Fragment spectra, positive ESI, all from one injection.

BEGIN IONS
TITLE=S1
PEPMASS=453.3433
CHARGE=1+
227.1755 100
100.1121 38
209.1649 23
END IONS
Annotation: Ion formula C24H45N4O4+; adduct and structure open. Eluted at 3.0 min.
Annotated peaks: 100.1121 C6H14N+; 209.1649 C12H21N2O+; 227.1755 C12H23N2O2+

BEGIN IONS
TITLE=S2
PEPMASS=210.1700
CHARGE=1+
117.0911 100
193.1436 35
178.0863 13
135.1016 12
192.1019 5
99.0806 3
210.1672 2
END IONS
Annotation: C9H24NO4+; most likely C9H20O4 as [M+NH4]+. No structure assigned. Eluted at 3.3 min.
Annotated peaks: 117.0911 C6H13O2+ (C3H11NO2 lost); 135.1016 C6H15O3+ (C3H9NO lost); 193.1436 C9H21O4+ (NH3 lost)
Possible structures for C9H20O4 [M+NH4]+ (probability): 1-[2-(2-hydroxypropoxy)propoxy]propan-2-ol, CC(O)COCC(C)OCC(C)O: 12%; 3-[3-(3-hydroxypropoxy)propoxy]propan-1-ol, OCCCOCCCOCCCO: 8%; not listed: 80%

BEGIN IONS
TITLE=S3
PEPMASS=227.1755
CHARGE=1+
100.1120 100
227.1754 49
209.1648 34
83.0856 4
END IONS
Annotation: Ion formula C12H23N2O2+; adduct and structure open. Eluted at 3.2 min.
Annotated peaks: 100.1120 C6H14N+; 209.1648 C12H21N2O+ (H2O lost); 227.1754 C12H23N2O2+ (precursor)

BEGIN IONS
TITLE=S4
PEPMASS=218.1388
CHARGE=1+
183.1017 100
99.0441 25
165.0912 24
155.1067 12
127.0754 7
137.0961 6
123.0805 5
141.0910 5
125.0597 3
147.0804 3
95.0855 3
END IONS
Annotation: Ion formula C10H20NO4+; adduct and structure open. Eluted at 3.2 min.
Annotated peaks: 99.0441 C5H7O2+; 123.0805 C8H11O+ (C2H9NO3 lost); 127.0754 C7H11O2+ (C3H9NO2 lost); 137.0961 C9H13O+ (CH7NO3 lost); 141.0910 C8H13O2+ (C2H7NO2 lost); 155.1067 C9H15O2+ (CH5NO2 lost); 165.0912 C10H13O2+ (2 H2O + NH3 lost); 183.1017 C10H15O3+ (H2O + NH3 lost)

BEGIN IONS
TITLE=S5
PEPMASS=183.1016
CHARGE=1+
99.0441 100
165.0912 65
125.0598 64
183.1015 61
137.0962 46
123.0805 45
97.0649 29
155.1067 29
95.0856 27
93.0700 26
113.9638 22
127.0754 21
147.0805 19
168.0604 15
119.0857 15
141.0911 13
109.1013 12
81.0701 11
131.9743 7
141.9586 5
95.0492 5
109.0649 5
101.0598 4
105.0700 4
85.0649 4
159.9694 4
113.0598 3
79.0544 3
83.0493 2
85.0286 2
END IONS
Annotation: Ion formula C10H15O3+; adduct and structure open. Eluted at 3.3 min.
Annotated peaks: 81.0701 C6H9+; 93.0700 C7H9+ (C3H6O3 lost); 95.0492 C6H7O+ (C4H8O2 lost); 95.0856 C7H11+ (C3H4O3 lost); 97.0649 C6H9O+ (C4H6O2 lost); 99.0441 C5H7O2+ (C5H8O lost); 101.0598 C5H9O2+ (C5H6O lost); 109.0649 C7H9O+ (C3H6O2 lost); 109.1013 C8H13+ (C2H2O3 lost); 119.0857 C9H11+ (CH2O2 + H2O lost); 123.0805 C8H11O+ (C2H4O2 lost); 125.0598 C7H9O2+ (C3H6O lost); 127.0754 C7H11O2+ (C3H4O lost); 137.0962 C9H13O+ (CH2O2 lost); 141.0911 C8H13O2+ (C2H2O lost); 147.0805 C10H11O+ (2 H2O lost); 155.1067 C9H15O2+ (CO lost); 165.0912 C10H13O2+ (H2O lost); 183.1015 C10H15O3+ (precursor)

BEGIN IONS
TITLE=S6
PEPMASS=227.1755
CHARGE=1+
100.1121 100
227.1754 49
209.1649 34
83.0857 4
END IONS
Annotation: Ion formula C12H23N2O2+; adduct and structure open. Eluted at 3.4 min.
Annotated peaks: 83.0857 C6H11+; 100.1121 C6H14N+; 209.1649 C12H21N2O+ (H2O lost); 227.1754 C12H23N2O2+ (precursor)

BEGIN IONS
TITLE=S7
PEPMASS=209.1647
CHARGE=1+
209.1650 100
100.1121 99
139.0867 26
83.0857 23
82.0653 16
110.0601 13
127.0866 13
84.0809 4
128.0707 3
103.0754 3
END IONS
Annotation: Ion formula C12H21N2O+; adduct and structure open. Eluted at 3.0 min.
Annotated peaks: 82.0653 C5H8N+; 83.0857 C6H11+; 100.1121 C6H14N+; 110.0601 C6H8NO+ (C6H13N lost); 127.0866 C6H11N2O+ (C6H10 lost); 139.0867 C7H11N2O+ (C5H10 lost); 209.1650 C12H21N2O+ (precursor)

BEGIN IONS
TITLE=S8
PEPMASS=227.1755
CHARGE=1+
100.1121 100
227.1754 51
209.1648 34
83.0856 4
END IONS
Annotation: Ion formula C12H23N2O2+; adduct and structure open. Eluted at 3.3 min.
Annotated peaks: 100.1121 C6H14N+; 209.1648 C12H21N2O+ (H2O lost); 227.1754 C12H23N2O2+ (precursor)

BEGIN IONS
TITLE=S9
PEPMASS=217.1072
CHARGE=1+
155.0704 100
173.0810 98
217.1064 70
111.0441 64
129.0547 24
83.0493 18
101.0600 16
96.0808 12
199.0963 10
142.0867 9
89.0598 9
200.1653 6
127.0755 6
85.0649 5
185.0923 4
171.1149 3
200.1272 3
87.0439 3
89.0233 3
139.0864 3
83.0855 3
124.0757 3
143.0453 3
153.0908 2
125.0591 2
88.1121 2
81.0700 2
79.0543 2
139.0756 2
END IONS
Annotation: Ion formula C10H17O5+; adduct and structure open. Eluted at 3.2 min.
Annotated peaks: 83.0493 C5H7O+; 85.0649 C5H9O+; 89.0598 C4H9O2+; 101.0600 C5H9O2+; 111.0441 C6H7O2+; 127.0755 C7H11O2+ (C3H6O3 lost); 129.0547 C6H9O3+ (C4H8O2 lost); 155.0704 C8H11O3+ (C2H6O2 lost); 173.0810 C8H13O4+ (C2H4O lost); 199.0963 C10H15O4+ (H2O lost); 217.1064 C10H17O5+ (precursor)

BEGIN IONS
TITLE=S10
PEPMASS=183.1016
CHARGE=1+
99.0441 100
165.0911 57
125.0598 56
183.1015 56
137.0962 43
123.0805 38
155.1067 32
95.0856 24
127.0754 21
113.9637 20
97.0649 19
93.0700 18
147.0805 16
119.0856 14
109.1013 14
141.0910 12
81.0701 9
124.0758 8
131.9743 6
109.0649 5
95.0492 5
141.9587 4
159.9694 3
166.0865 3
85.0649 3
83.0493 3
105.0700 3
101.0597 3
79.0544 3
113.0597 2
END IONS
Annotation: Ion formula C10H15O3+; adduct and structure open. Eluted at 3.2 min.
Annotated peaks: 81.0701 C6H9+; 93.0700 C7H9+ (C3H6O3 lost); 95.0492 C6H7O+ (C4H8O2 lost); 95.0856 C7H11+ (C3H4O3 lost); 97.0649 C6H9O+ (C4H6O2 lost); 99.0441 C5H7O2+ (C5H8O lost); 109.0649 C7H9O+ (C3H6O2 lost); 109.1013 C8H13+ (C2H2O3 lost); 119.0856 C9H11+ (CH2O2 + H2O lost); 123.0805 C8H11O+ (C2H4O2 lost); 125.0598 C7H9O2+ (C3H6O lost); 127.0754 C7H11O2+ (C3H4O lost); 137.0962 C9H13O+ (CH2O2 lost); 141.0910 C8H13O2+ (C2H2O lost); 147.0805 C10H11O+ (2 H2O lost); 155.1067 C9H15O2+ (CO lost); 165.0911 C10H13O2+ (H2O lost); 183.1015 C10H15O3+ (precursor)

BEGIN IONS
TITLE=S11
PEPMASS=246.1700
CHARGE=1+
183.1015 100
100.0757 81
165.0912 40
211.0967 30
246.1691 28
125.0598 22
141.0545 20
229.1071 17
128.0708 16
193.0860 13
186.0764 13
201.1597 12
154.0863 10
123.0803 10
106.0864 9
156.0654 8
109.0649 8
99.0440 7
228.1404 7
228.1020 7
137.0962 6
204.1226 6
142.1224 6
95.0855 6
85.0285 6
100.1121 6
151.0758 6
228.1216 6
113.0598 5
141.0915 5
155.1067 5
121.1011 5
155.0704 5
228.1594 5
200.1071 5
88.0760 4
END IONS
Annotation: Ion formula C12H24NO4+; adduct and structure open. Eluted at 3.2 min.
Annotated peaks: 85.0285 C4H5O2+; 95.0855 C7H11+; 99.0440 C5H7O2+; 109.0649 C7H9O+; 113.0598 C6H9O2+; 121.1011 C9H13+; 123.0803 C8H11O+; 125.0598 C7H9O2+; 137.0962 C9H13O+; 141.0915 C8H13O2+; 151.0758 C9H11O2+ (C3H13NO2 lost); 155.1067 C9H15O2+ (C3H9NO2 lost); 165.0912 C10H13O2+ (C2H11NO2 lost); 183.1015 C10H15O3+ (C2H9NO lost); 204.1226 C9H18NO4+ (C3H6 lost); 228.1594 C12H22NO3+ (H2O lost); 246.1691 C12H24NO4+ (precursor)

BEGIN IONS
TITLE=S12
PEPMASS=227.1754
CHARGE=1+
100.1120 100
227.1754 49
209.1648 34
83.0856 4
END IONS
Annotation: Ion formula C12H23N2O2+; adduct and structure open. Eluted at 3.1 min.
Annotated peaks: 83.0856 C6H11+; 100.1120 C6H14N+; 209.1648 C12H21N2O+ (H2O lost); 227.1754 C12H23N2O2+ (precursor)

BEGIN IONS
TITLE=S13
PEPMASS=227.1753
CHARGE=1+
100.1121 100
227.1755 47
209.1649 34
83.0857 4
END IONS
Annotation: Ion formula C12H23N2O2+; adduct and structure open. Eluted at 3.0 min.
Annotated peaks: 100.1121 C6H14N+; 209.1649 C12H21N2O+ (H2O lost); 227.1755 C12H23N2O2+ (precursor)

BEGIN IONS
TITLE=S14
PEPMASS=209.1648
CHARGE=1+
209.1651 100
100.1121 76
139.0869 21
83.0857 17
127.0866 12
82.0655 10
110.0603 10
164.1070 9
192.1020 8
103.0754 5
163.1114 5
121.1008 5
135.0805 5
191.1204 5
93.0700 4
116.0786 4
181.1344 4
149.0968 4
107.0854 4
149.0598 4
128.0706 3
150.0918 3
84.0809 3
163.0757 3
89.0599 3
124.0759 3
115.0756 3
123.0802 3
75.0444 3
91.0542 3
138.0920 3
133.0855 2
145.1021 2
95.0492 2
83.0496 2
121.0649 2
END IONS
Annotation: Ion formula C12H21N2O+; adduct and structure open. Eluted at 3.2 min.
Annotated peaks: 82.0655 C5H8N+; 83.0857 C6H11+; 84.0809 C5H10N+; 93.0700 C7H9+; 100.1121 C6H14N+; 107.0854 C8H11+; 110.0603 C6H8NO+ (C6H13N lost); 121.1008 C9H13+ (C3H8N2O lost); 127.0866 C6H11N2O+ (C6H10 lost); 135.0805 C9H11O+ (C3H10N2 lost); 139.0869 C7H11N2O+ (C5H10 lost); 149.0968 C10H13O+ (C2H8N2 lost); 150.0918 C9H12NO+ (C3H9N lost); 163.1114 C11H15O+ (CH6N2 lost); 164.1070 C10H14NO+ (C2H7N lost); 181.1344 C10H17N2O+ (C2H4 lost); 209.1651 C12H21N2O+ (precursor)

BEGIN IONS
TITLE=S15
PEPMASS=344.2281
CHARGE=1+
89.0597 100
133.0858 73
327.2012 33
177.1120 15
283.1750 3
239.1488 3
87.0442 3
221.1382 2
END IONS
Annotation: heptaethylene glycol, OCCOCCOCCOCCOCCOCCOCCO; C14H30O8, [M+NH4]+. No standard was run. Class: Organooxygen compounds. Eluted at 3.3 min.
Annotated peaks: 89.0597 C4H9O2+ from *CCOCCO; 133.0858 C6H13O3+ from *CCOCCOCCO; 177.1120 C8H17O4+ from *CCOCCOCCOCCO; 327.2012 C14H31O8+ (NH3 lost)
Possible structures for C14H30O8 [M+NH4]+ (probability): heptaethylene glycol, OCCOCCOCCOCCOCCOCCOCCO: 96%; not listed: 4%

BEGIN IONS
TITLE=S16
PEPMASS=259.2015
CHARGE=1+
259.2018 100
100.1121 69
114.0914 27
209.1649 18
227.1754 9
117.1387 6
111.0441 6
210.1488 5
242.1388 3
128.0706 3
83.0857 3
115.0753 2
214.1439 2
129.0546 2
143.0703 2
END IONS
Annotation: C13H27N2O3+; most likely C13H26N2O3 as [M+H]+. No structure assigned. Class: Fatty Acyls. Eluted at 3.1 min.
Annotated peaks: 100.1121 C6H14N+; 111.0441 C6H7O2+; 114.0914 C6H12NO+; 117.1387 C6H17N2+; 128.0706 C6H10NO2+; 209.1649 C12H21N2O+ (CH6O2 lost); 210.1488 C12H20NO2+ (CH7NO lost); 227.1754 C12H23N2O2+ (CH4O lost); 259.2018 C13H27N2O3+ (precursor)
Possible structures for C13H26N2O3 [M+H]+ (probability): methyl 6-(6-aminohexylamino)-6-oxohexanoate, COC(=O)CCCCC(=O)NCCCCCCN: 45%; 7-(6-aminohexylamino)-7-oxoheptanoic acid, NCCCCCCNC(=O)CCCCCC(=O)O: 18%; not listed: 37%

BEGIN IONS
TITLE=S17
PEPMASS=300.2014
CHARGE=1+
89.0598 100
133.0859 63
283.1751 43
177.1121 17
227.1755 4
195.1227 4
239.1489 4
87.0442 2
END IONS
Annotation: Hexaethylene glycol, OCCOCCOCCOCCOCCOCCO; C12H26O7, [M+NH4]+. No standard was run. Class: Organooxygen compounds. Eluted at 3.0 min.
Annotated peaks: 89.0598 C4H9O2+ from *CCOCCO; 133.0859 C6H13O3+ from *CCOCCOCCO; 283.1751 C12H27O7+ (NH3 lost)
Possible structures for C12H26O7 [M+NH4]+ (probability): Hexaethylene glycol, OCCOCCOCCOCCOCCOCCO: 95%; not listed: 5%

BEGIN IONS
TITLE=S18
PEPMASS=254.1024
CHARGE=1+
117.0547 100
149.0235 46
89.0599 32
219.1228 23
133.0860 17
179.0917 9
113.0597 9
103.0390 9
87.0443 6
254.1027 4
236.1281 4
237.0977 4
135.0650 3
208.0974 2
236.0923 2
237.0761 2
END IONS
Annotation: Tentative composition C12H16NO5+. Eluted at 3.1 min.
Annotated peaks: 87.0443 C4H7O2+; 89.0599 C4H9O2+; 103.0390 C4H7O3+; 113.0597 C6H9O2+; 117.0547 C5H9O3+; 133.0860 C6H13O3+; 149.0235 C8H5O3+; 254.1027 C12H16NO5+ (precursor)

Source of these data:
Source given for the study: environmental samples
Acquired on: Q Exactive
Setting: coral reef
Material: reef water dissolved organic matter
Title: Moorea2021 Diel PearlJam Recharge
Keywords: Coral reefs, DOM
